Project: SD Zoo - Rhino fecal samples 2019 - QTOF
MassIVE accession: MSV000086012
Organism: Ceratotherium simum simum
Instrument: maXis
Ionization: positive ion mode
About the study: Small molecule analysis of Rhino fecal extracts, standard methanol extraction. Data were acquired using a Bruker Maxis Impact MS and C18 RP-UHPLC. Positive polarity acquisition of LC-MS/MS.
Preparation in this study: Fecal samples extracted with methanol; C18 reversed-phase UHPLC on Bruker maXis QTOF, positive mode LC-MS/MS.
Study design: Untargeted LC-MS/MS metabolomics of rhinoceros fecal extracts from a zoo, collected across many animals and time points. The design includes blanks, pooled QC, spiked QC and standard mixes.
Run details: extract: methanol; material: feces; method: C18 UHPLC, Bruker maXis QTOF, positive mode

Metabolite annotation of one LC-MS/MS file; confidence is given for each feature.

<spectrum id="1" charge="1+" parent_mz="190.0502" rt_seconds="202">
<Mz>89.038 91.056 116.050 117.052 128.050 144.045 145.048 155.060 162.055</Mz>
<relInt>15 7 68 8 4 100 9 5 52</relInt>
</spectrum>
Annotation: Ion C10H8NO3+, likely [M+H]+ of C10H7NO3; structure open. (p = 0.92).
Peak assignments: 162.055 C9H8NO2+ (CO lost); 144.045 C9H6NO+ (CH2O2 lost); 128.050 C9H6N+ (CH2O3 lost); 116.050 C8H6N+ (C2H2O3 lost); 89.038 C7H5+
Possible structures for C10H7NO3 [M+H]+ (probability): Kynurenic acid, O=C(O)c1cc(=O)c2ccccc2[nH]1 0.47; 8-hydroxy-2-quinolinecarboxylic acid, O=C(O)c1ccc2cccc(O)c2n1 0.05; other 0.48

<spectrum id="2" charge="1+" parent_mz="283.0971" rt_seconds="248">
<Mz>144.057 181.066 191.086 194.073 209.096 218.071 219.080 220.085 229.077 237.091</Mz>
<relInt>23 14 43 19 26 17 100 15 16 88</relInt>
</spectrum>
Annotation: Ion C17H15O4+, likely [M+H]+ of C17H14O4; structure open. (p = 0.94).
Peak assignments: 237.091 C16H13O2+ (CH2O2 lost); 219.080 C16H11O+ (CH2O2 + H2O lost); 218.071 C16H10O+•; 209.096 C15H13O+ (C2H2O3 lost); 194.073 C14H10O+•; 191.086 C15H11+ (C2H4O4 lost); 144.057 C10H8O+•
Possible structures for C17H14O4 [M+H]+ (probability): O=C(O)C(C=Cc1ccc(O)cc1)=Cc1ccc(O)cc1 0.08; O=C(O)C=Cc1ccc(O)c(C=Cc2ccc(O)cc2)c1 0.04; other 0.88

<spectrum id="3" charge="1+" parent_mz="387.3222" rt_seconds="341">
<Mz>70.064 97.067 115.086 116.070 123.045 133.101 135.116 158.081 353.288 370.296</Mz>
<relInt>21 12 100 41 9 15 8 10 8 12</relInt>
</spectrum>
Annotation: The ion is C21H43N2O4+. (p = 1.00).
Peak assignments: 370.296 C21H40NO4+ (NH3 lost); 158.081 C7H12NO3+; 135.116 C10H15+; 133.101 C10H13+; 116.070 C5H10NO2+; 115.086 C5H11N2O+

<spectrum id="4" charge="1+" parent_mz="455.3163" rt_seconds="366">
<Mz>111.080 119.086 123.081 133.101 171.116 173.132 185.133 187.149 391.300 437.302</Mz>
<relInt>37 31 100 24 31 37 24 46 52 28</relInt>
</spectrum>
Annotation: The ion is C29H43O4+. (p = 1.00).
Peak assignments: 391.300 C28H39O+ (CH2O2 + H2O lost); 187.149 C14H19+; 185.133 C14H17+; 173.132 C13H17+; 171.116 C13H15+; 133.101 C10H13+; 123.081 C8H11O+; 119.086 C9H11+; 111.080 C7H11O+

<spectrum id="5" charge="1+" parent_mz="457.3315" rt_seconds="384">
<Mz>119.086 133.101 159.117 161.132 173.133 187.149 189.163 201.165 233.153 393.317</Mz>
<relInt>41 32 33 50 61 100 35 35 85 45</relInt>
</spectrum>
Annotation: Ion C29H45O4+, likely [M+H]+ of C29H44O4; structure open. (p = 0.83).
Peak assignments: 393.317 C28H41O+ (CH2O2 + H2O lost); 233.153 C15H21O2+; 189.163 C14H21+; 187.149 C14H19+; 173.133 C13H17+; 161.132 C12H17+; 159.117 C12H15+; 133.101 C10H13+; 119.086 C9H11+
Possible structures for C29H44O4 [M+H]+ (probability): 30-Norhederagenin, C=C1CCC2(C(=O)O)CCC3(C)C(=CCC4C5(C)CCC(O)C(C)(CO)C5CCC43C)C2C1 0.14; CC1CCCC2(C(=O)O)CCC3(C)C(=CCC4C5(C)CC(O)C(=O)C(C)(C)C5CCC43C)C12 0.04; other 0.82

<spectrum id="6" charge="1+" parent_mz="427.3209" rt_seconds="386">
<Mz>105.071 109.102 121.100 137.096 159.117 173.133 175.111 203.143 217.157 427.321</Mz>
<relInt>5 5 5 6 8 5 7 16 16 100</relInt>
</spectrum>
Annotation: Tentative composition C28H43O3+. (p = 0.87).
Peak assignments: 427.321 C28H43O3+ precursor; 217.157 C15H21O+; 203.143 C14H19O+; 173.133 C13H17+; 159.117 C12H15+; 137.096 C9H13O+; 121.100 C9H13+; 109.102 C8H13+; 105.071 C8H9+

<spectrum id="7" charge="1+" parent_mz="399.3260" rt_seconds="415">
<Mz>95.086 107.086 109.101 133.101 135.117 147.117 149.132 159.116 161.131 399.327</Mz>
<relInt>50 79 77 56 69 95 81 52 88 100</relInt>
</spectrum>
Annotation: The ion is C27H43O2+. (p = 1.00).
Peak assignments: 399.327 C27H43O2+ precursor; 159.116 C12H15+; 149.132 C11H17+; 147.117 C11H15+; 135.117 C10H15+; 133.101 C10H13+; 109.101 C8H13+; 107.086 C8H11+; 95.086 C7H11+

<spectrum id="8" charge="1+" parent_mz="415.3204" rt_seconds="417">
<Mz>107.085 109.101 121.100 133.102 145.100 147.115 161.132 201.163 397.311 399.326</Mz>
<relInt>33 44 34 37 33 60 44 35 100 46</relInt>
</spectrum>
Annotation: The ion is C27H43O3+. (p = 1.00).
Peak assignments: 397.311 C27H41O2+ (H2O lost); 201.163 C15H21+; 161.132 C12H17+; 145.100 C11H13+; 133.102 C10H13+; 109.101 C8H13+; 107.085 C8H11+
